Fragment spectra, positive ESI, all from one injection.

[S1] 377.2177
83.0863[0.069] = C6H11+
97.1018[0.288] = C7H13+
107.0861[0.074] = C8H11+
125.0965[0.533] = C8H13O+
135.0808[0.047] = C9H11O+
143.1070[0.089] = C8H15O2+
153.0914[0.061] = C9H13O2+
171.1018[0.534] = C9H15O3+
189.1125[1.000] = C9H17O4+
Which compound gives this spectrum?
Ion formula C18H33O8+; adduct and structure open. Class: Fatty Acyls. Elutes at 11.8 min.

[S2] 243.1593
95.0863[0.301] = C7H11+
97.0655[0.299] = C6H9O+
109.0654[0.400] = C7H9O+
109.1019[0.339] = C8H13+
113.0603[0.347] = C6H9O2+
119.0861[0.346] = C9H11+
121.1017[0.240] = C9H13+
123.0810[0.555] = C8H11O+
137.0965[0.725] = C9H13O+
139.1122[0.525] = C9H15O+
140.1155[0.281]
147.0809[0.317] = C10H11O+
161.0966[1.000] = C11H13O+
165.0915[0.923] = C10H13O2+
167.1073[0.328] = C10H15O2+
168.1105[0.651]
169.0865[0.330] = C9H13O3+
179.1073[0.501] = C11H15O2+
179.1433[0.309] = C12H19O+
189.0917[0.285]
207.1025[0.486]
207.1386[0.533] = C13H19O2+
Annotation?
C13H23O4+; most likely C13H22O4 as [M+H]+. No structure assigned. Elutes at 11.7 min.

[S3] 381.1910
81.0707[0.120] = C6H9+
93.0706[0.095] = C7H9+
95.0862[0.137] = C7H11+
105.0704[0.101] = C8H9+
107.0498[0.226] = C7H7O+
109.1018[0.222] = C8H13+
119.0860[0.371] = C9H11+
137.0965[0.181] = C9H13O+
185.0603[0.246] = C12H9O2+
185.1153[0.112]
215.0709[0.186]
225.1643[0.249] = C17H21+
227.1800[0.248] = C17H23+
243.1750[0.362] = C17H23O+
245.1907[0.318] = C17H25O+
253.1594[0.191] = C18H21O+
261.1858[0.167] = C17H25O2+
271.1701[0.914] = C18H23O2+
289.1806[0.807] = C18H25O3+
299.1652[0.342] = C19H23O3+
317.1757[1.000] = C19H25O4+
345.1699[0.158] = C20H25O5+
Which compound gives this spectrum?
C20H29O7+; most likely C20H28O7 as [M+H]+. No structure assigned. Elutes at 11.8 min.

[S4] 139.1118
55.0552[0.192] = C4H7+
67.0552[0.155] = C5H7+
69.0344[0.154] = C4H5O+
69.0708[0.322] = C5H9+
79.0551[0.206] = C6H7+
81.0707[0.189] = C6H9+
83.0500[0.443] = C5H7O+
83.0863[0.139] = C6H11+
84.9605[0.102]
91.0550[0.187] = C7H7+
93.0706[1.000] = C7H9+
95.0499[0.713] = C6H7O+
95.0863[0.320] = C7H11+
97.0655[0.411] = C6H9O+
105.0454[0.098]
111.0447[0.140]
111.0811[0.199] = C7H11O+
121.0289[0.300]
121.0401[0.187]
121.0653[0.399]
121.1017[0.344] = C9H13+
139.1121[0.663] = C9H15O+ (precursor)
Best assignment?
Ion formula C9H15O+; adduct and structure open. Elutes at 11.8 min.

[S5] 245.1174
81.0706[0.109] = C6H9+
93.0706[0.110] = C7H9+
95.0861[0.507] = C7H11+
97.0654[0.312] = C6H9O+
105.0704[0.104] = C8H9+
107.0861[0.390] = C8H11+
121.1016[0.446] = C9H13+
135.1172[0.153]
145.1015[0.162] = C11H13+
151.0393[0.147] = C8H7O3+
163.1120[0.703] = C11H15O+
167.1071[0.268]
169.0862[1.000] = C9H13O3+
172.0760[0.127]
181.1227[0.492]
185.0966[0.592] = C13H13O+
187.0759[0.107] = C12H11O2+
191.1071[0.257] = C12H15O2+
200.0712[0.107]
209.1177[0.164]
227.1069[0.131] = C15H15O2+
227.1284[0.129]
Annotation?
Ion formula C15H17O3+; adduct and structure open. Elutes at 11.8 min.

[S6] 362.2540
81.0707[0.516] = C6H9+
93.0706[0.354] = C7H9+
95.0863[0.305] = C7H11+
97.0655[0.875] = C6H9O+
99.0811[0.353] = C6H11O+
107.0862[0.404] = C8H11+
109.0654[0.273] = C7H9O+
109.1018[0.285] = C8H13+
119.0861[0.322] = C9H11+
121.1017[0.447] = C9H13+
123.0810[0.265] = C8H11O+
125.0966[0.343] = C8H13O+
127.0759[0.275] = C7H11O2+
137.0966[0.316] = C9H13O+
147.1175[0.237] = C11H15+
174.0556[0.278]
188.0713[0.456]
239.1804[0.234]
251.0475[0.445]
273.1859[0.711] = C18H25O2+
285.1859[0.689]
291.1963[1.000] = C18H27O3+
What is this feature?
Ion formula C18H36NO6+; adduct and structure open. Elutes at 11.8 min.

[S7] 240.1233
69.0708[0.028] = C5H9+
84.0816[0.105] = C5H10N+
86.0972[0.207] = C5H12N+
95.0862[0.033] = C7H11+
123.0810[0.026] = C8H11O+
123.1174[0.054] = C9H15+
126.0555[0.046] = C6H8NO2+
194.1181[0.636] = C11H16NO2+
240.1235[1.000] = C12H18NO4+ (precursor)
Which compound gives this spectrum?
C12H18NO4+; most likely C12H17NO4 as [M+H]+. No structure assigned. Class: Carboxylic acids and derivatives. Elutes at 11.7 min.

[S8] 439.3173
72.0816[0.137] = C4H10N+
81.0707[0.133] = C6H9+
93.0706[0.128] = C7H9+
95.0862[0.129] = C7H11+
107.0861[0.109] = C8H11+
114.0918[0.931] = C6H12NO+
115.0871[0.418] = C5H11N2O+
121.1016[0.182] = C9H13+
131.0861[0.112] = C10H11+
131.1183[1.000] = C6H15N2O+
133.1016[0.107] = C10H13+
145.1016[0.119] = C11H13+
147.0808[0.100] = C10H11O+
149.1329[0.115] = C11H17+
157.0975[0.738] = C7H13N2O2+
227.1800[0.295] = C17H23+
237.1619[0.149] = C13H21N2O2+
255.1749[0.559]
273.1857[0.149]
385.2860[0.309] = C24H37N2O2+
403.2968[0.344] = C24H39N2O3+
421.3076[0.392] = C24H41N2O4+
What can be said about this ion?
C24H43N2O5+; most likely C24H42N2O5 as [M+H]+. No structure assigned. Elutes at 11.7 min.

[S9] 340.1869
81.0707[0.071] = C6H9+
95.0499[0.084] = C6H7O+
109.0654[0.116] = C7H9O+
138.0918[0.098] = C8H12NO+
139.1123[0.091] = C9H15O+
164.0710[0.069] = C9H10NO2+
165.0662[0.101] = C8H9N2O2+
165.1029[0.060] = C9H13N2O+
174.0558[0.082] = C10H8NO2+
175.0591[0.056]
181.0977[0.704] = C9H13N2O2+
197.1294[0.065] = C10H17N2O2+
237.0415[0.067]
243.1346[0.056] = C11H19N2O4+
247.0212[0.104]
269.0315[0.152]
277.1559[0.096] = C15H21N2O3+
294.0637[0.187]
294.1823[0.251] = C15H24N3O3+
296.1617[0.081] = C14H22N3O4+
323.1610[1.000] = C16H23N2O5+
340.1871[0.276] = C16H26N3O5+ (precursor)
Identity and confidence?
C16H26N3O5+; most likely C16H25N3O5 as [M+H]+. No structure assigned. Elutes at 11.7 min.

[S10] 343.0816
70.0660[0.218]
207.0449[0.170]
207.0810[0.219] = C15H11O+
209.0603[0.258] = C14H9O2+
211.0760[0.223] = C14H11O2+
223.0759[0.415] = C15H11O2+
225.0556[0.150] = C14H9O3+
225.0912[0.174] = C15H13O2+
235.0759[0.497] = C16H11O2+
237.0551[0.317] = C15H9O3+
239.0708[0.186] = C15H11O3+
251.0708[0.946] = C16H11O3+
253.0864[0.406] = C16H13O3+
255.0658[0.455] = C15H11O4+
261.0555[0.167] = C17H9O3+
263.0708[0.424] = C17H11O3+
265.0504[0.238] = C16H9O4+
265.0865[0.166] = C17H13O3+
279.0660[1.000] = C17H11O4+
283.0608[0.474] = C16H11O5+
307.0609[0.131] = C18H11O5+
307.0976[0.135]
Annotation?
Precursor ion composition C18H15O7+; no structure assigned. Elutes at 11.7 min.

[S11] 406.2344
84.0816[0.056] = C5H10N+
86.0972[0.319] = C5H12N+
96.0451[0.054] = C5H6NO+
100.0764[0.070] = C5H10NO+
112.1126[0.234] = C7H14N+
126.1282[0.078] = C8H16N+
127.0870[0.101] = C6H11N2O+
169.1340[0.512] = C9H17N2O+
197.1291[0.058] = C10H17N2O2+
213.1602[1.000] = C11H21N2O2+
279.1712[0.045] = C15H23N2O3+
Best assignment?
C21H32N3O5+; most likely C21H31N3O5 as [M+H]+. No structure assigned. Elutes at 11.8 min.

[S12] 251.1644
81.0708[0.384] = C6H9+
93.0706[0.536] = C7H9+
95.0499[1.000] = C6H7O+
95.0863[0.683] = C7H11+
105.0705[0.386] = C8H9+
107.0862[0.784] = C8H11+
109.1018[0.596] = C8H13+
119.0861[0.405] = C9H11+
121.1018[0.479] = C9H13+
125.0966[0.434] = C8H13O+
131.0860[0.444] = C10H11+
133.1017[0.908] = C10H13+
145.1017[0.542] = C11H13+
149.0967[0.305] = C10H13O+
159.0810[0.275]
173.0968[0.273] = C12H13O+
177.0916[0.541] = C11H13O2+
187.1488[0.633] = C14H19+
193.0853[0.329]
205.1235[0.374] = C13H17O2+
215.1439[0.322] = C15H19O+
233.1542[0.385] = C15H21O2+
Identity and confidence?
C15H23O3+; most likely C15H22O3 as [M+H]+. No structure assigned. Elutes at 11.7 min.

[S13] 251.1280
81.0707[0.122] = C6H9+
93.0706[0.133] = C7H9+
95.0498[0.300] = C6H7O+
95.0862[0.232] = C7H11+
105.0705[0.123] = C8H9+
107.0861[0.218] = C8H11+
109.1017[0.183] = C8H13+
119.0860[0.134] = C9H11+
121.1016[0.150] = C9H13+
125.0965[0.116] = C8H13O+
131.0859[0.152] = C10H11+
133.1015[0.264] = C10H13+
145.1015[0.153] = C11H13+
147.1172[0.121] = C11H15+
153.0914[0.110] = C9H13O2+
177.0915[0.165] = C11H13O2+
187.1487[0.236]
205.1228[0.365] = C13H17O2+
215.1436[0.137]
233.1176[0.203] = C14H17O3+
233.1539[0.203]
251.1281[1.000] = C14H19O4+ (precursor)
Identity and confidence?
C14H19O4+; most likely C14H18O4 as [M+H]+. No structure assigned. Elutes at 11.7 min.

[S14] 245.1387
85.0655[0.042] = C5H9O+
93.0706[0.048] = C7H9+
95.0862[0.081] = C7H11+
97.0655[0.080] = C6H9O+
99.0447[0.063] = C5H7O2+
105.0705[0.069] = C8H9+
107.0861[0.283] = C8H11+
113.0603[0.063] = C6H9O2+
121.1017[0.115] = C9H13+
123.0810[0.048] = C8H11O+
135.1173[0.071] = C10H15+
145.1016[0.076] = C11H13+
149.0965[0.050] = C10H13O+
151.0758[0.060] = C9H11O2+
163.1121[0.313] = C11H15O+
167.1072[0.199] = C10H15O2+
169.0863[1.000] = C9H13O3+
181.1228[0.208] = C11H17O2+
185.1177[0.046] = C10H17O3+
191.1073[0.149] = C12H15O2+
209.1178[0.098] = C12H17O3+
227.1280[0.093] = C12H19O4+
What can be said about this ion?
C12H21O5+; most likely C12H20O5 as [M+H]+. No structure assigned. Elutes at 11.8 min.

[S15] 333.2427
81.0706[0.420] = C6H9+
85.0655[0.191] = C5H9O+
95.0862[0.258] = C7H11+
105.0704[0.152] = C8H9+
107.0861[0.584] = C8H11+
121.1016[0.425] = C9H13+
133.1016[0.164] = C10H13+
145.1015[0.341] = C11H13+
147.1172[0.394] = C11H15+
157.1016[0.150] = C12H13+
159.1172[0.345] = C12H15+
161.1329[0.406] = C12H17+
171.1172[0.167] = C13H15+
173.1329[0.288] = C13H17+
185.1331[0.203] = C14H17+
189.1278[0.146] = C13H17O+
215.1437[0.264] = C15H19O+
255.2113[0.706] = C19H27+
273.2220[0.217] = C19H29O+
279.2115[0.400] = C21H27+
297.2219[1.000] = C21H29O+
315.2321[0.295] = C21H31O2+
Identity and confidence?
C21H33O3+; most likely C21H32O3 as [M+H]+. No structure assigned. Elutes at 11.8 min.
Ranked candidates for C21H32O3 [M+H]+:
- Alfaxalone, CC(=O)C1CCC2C3CCC4CC(O)CCC4(C)C3C(=O)CC12C: 0.24
- CC(=O)C1CCC2C3CCC4CCC(O)CC4(C)C3C(=O)CC12C: 0.06
- CC(=O)C1CCC2C3CCC4CCCC(O)C4(C)C3C(=O)CC12C: 0.05
- CC(=O)C1CCC2C3CCC4CC(O)C(=O)CC4(C)C3CCC12C: 0.05
- CC(=O)C1CCC2(C)C(CCC3C4CCC(=O)OC4(C)CCC32)C1 (in silico): 0.03
- not listed: 0.57

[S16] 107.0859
79.0550[1.000] = C6H7+
81.0707[0.087] = C6H9+
89.0604[0.052]
91.0549[0.329] = C7H7+
95.0498[0.075]
105.0705[0.130]
107.0861[0.352] = C8H11+ (precursor)
Best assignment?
Tentative composition C8H11+. May be an in-source fragment of S14. Elutes at 11.8 min.

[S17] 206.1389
83.0863[0.085] = C6H11+
97.1019[0.377] = C7H13+
107.0862[0.086] = C8H11+
118.0657[0.070]
125.0966[0.688] = C8H13O+
130.0656[0.051]
135.0809[0.058] = C9H11O+
143.1071[0.125] = C8H15O2+
146.0605[0.064]
153.0914[0.066] = C9H13O2+
160.0761[0.097]
171.1020[0.486] = C9H15O3+
188.0715[0.099]
189.1126[1.000] = C9H17O4+
What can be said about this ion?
C9H20NO4+; most likely C9H16O4 as [M+NH4]+. No structure assigned. Elutes at 11.7 min.
Ranked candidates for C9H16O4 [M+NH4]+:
- Azelaic acid, O=C(O)CCCCCCCC(=O)O: 0.28
- not listed: 0.72

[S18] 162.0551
91.0550[0.045] = C7H7+
116.0501[0.051] = C8H6N+
118.0656[1.000] = C8H8N+
144.0448[0.145] = C9H6NO+
162.0553[0.746] = C9H8NO2+ (precursor)
Which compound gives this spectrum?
Neutral formula C9H7NO2 ([M+H]+); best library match Indole-3-carboxylic acid, SMILES O=C(O)c1c[nH]c2ccccc12. (Indoles and derivatives). Elutes at 11.7 min.

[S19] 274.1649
101.0604[0.438] = C5H9O2+
107.0498[0.118] = C7H7O+
109.0655[0.280] = C7H9O+
111.0447[0.459] = C6H7O2+
111.0811[0.672] = C7H11O+
113.0602[0.716] = C6H9O2+
123.0446[0.286] = C7H7O2+
124.0480[0.220]
147.1172[0.179] = C11H15+
151.1123[0.162] = C10H15O+
169.0867[0.146] = C9H13O3+
169.1230[0.124] = C10H17O2+
175.1122[0.227] = C12H15O+
179.0346[0.121]
180.0379[0.177]
183.1385[0.117] = C11H19O2+
193.1230[1.000] = C12H17O2+
203.1075[0.210] = C13H15O2+
211.1336[0.554] = C12H19O3+
221.1179[0.891] = C13H17O3+
239.1284[0.884] = C13H19O4+
257.1393[0.104] = C13H21O5+
Annotation?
C13H24NO5+; most likely C13H20O5 as [M+NH4]+. No structure assigned. Elutes at 11.8 min.
Ranked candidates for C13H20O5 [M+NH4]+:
- CC1CC(C)(C2OC(=O)C(C)C(O)C2C)OC1=O: 0.37
- CC(=O)C1(C)CC2(O)CC(C)(C(C)=O)OC2(C)O1: 0.08
- not listed: 0.55

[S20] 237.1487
81.0707[0.235] = C6H9+
95.0863[0.591] = C7H11+
107.0862[0.264] = C8H11+
109.0655[0.245] = C7H9O+
109.1018[0.455] = C8H13+
119.0861[0.154] = C9H11+
121.1017[0.357] = C9H13+
123.0811[0.172] = C8H11O+
123.1173[0.153] = C9H15+
137.0965[0.142] = C9H13O+
145.1017[0.146] = C11H13+
149.0965[0.160] = C10H13O+
159.1172[0.195] = C12H15+
163.1122[0.180] = C11H15O+
173.1331[0.155] = C13H17+
177.0917[0.240] = C11H13O2+
177.1279[0.237] = C12H17O+
179.1072[0.229] = C11H15O2+
191.1071[0.183] = C12H15O2+
201.1282[0.218] = C14H17O+
219.1386[1.000] = C14H19O2+
237.1472[0.220] = C14H21O3+ (precursor)
Annotation?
Ion formula C14H21O3+; adduct and structure open. Elutes at 11.7 min.

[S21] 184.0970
124.0761[0.309] = C7H10NO+
166.0866[1.000] = C9H12NO2+
184.0973[0.402] = C9H14NO3+ (precursor)
Annotation?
Ion formula C9H14NO3+; adduct and structure open. Elutes at 11.7 min.

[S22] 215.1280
57.0345[0.232] = C3H5O+
57.0709[0.188] = C4H9+
81.0707[0.127] = C6H9+
85.0656[0.522] = C5H9O+
93.0706[0.095] = C7H9+
95.0863[0.179] = C7H11+
97.0657[0.090] = C6H9O+
109.0655[0.114] = C7H9O+
109.1019[0.143] = C8H13+
113.0604[0.249] = C6H9O2+
123.0810[0.199] = C8H11O+
123.1175[0.144] = C9H15+
127.0760[0.077] = C7H11O2+
133.1018[0.132] = C10H13+
137.0966[0.091] = C9H13O+
139.0759[0.094] = C8H11O2+
141.1278[0.237] = C9H17O+
151.1123[0.320] = C10H15O+
169.1228[1.000] = C10H17O2+
179.1073[0.232] = C11H15O2+
180.0687[0.089]
197.1179[0.236] = C11H17O3+
What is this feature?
C11H19O4+; most likely C11H18O4 as [M+H]+. No structure assigned. Elutes at 11.7 min.

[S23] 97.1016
55.0189[0.050]
55.0553[1.000] = C4H7+
67.0552[0.053] = C5H7+
69.0344[0.277]
69.0708[0.228] = C5H9+
78.9979[0.051]
79.0551[0.208]
97.1019[0.069] = C7H13+ (precursor)
Which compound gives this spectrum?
Ion formula C7H13+; adduct and structure open. Elutes at 11.8 min.

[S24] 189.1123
55.0551[0.147] = C4H7+
67.0551[0.076] = C5H7+
69.0343[0.065] = C4H5O+
79.0550[0.059] = C6H7+
81.0706[0.070] = C6H9+
83.0862[0.297] = C6H11+
93.0705[0.041] = C7H9+
97.1017[0.982] = C7H13+
107.0860[0.207] = C8H11+
125.0964[1.000] = C8H13O+
135.0807[0.074] = C9H11O+
143.1070[0.045] = C8H15O2+
153.0913[0.052] = C9H13O2+
171.1018[0.146] = C9H15O3+
189.1125[0.252] = C9H17O4+ (precursor)
Which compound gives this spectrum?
Level 2: Azelaic acid | C9H16O4 | [M+H]+ | O=C(O)CCCCCCCC(=O)O In shorthand, FA 9:1;O2. Compound class: Fatty Acyls. Elutes at 11.7 min.

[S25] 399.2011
81.0707[0.053] = C6H9+
95.0862[0.067] = C7H11+
107.0497[0.071] = C7H7O+
109.1018[0.107] = C8H13+
119.0861[0.248] = C9H11+
137.0462[0.057]
137.0966[0.086] = C9H13O+
211.0948[0.546]
225.1643[0.116] = C17H21+
227.1800[0.110] = C17H23+
243.1749[0.160] = C17H23O+
245.1906[0.149] = C17H25O+
253.1595[0.073] = C18H21O+
261.1857[0.074] = C17H25O2+
271.1701[0.495] = C18H23O2+
289.1808[0.599] = C18H25O3+
299.1653[0.246] = C19H23O3+
305.1756[0.066] = C18H25O4+
317.1759[1.000] = C19H25O4+
335.1868[0.095] = C19H27O5+
345.1707[0.270] = C20H25O5+
363.1810[0.142] = C20H27O6+
Annotation?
Ion formula C20H31O8+; adduct and structure open. Elutes at 11.8 min.

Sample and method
Source: Mus musculus
Mass spectrometer: Q-Exactive
Study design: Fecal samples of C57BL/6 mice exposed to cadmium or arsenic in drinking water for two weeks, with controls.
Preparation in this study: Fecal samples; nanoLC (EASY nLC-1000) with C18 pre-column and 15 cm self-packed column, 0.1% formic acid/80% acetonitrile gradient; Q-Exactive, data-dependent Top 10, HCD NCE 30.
Medium: drinking water
Material: feces
Time: 2 weeks exposure
Strain: C57BL/6
Method: nanoLC Q-Exactive positive DDA
Study: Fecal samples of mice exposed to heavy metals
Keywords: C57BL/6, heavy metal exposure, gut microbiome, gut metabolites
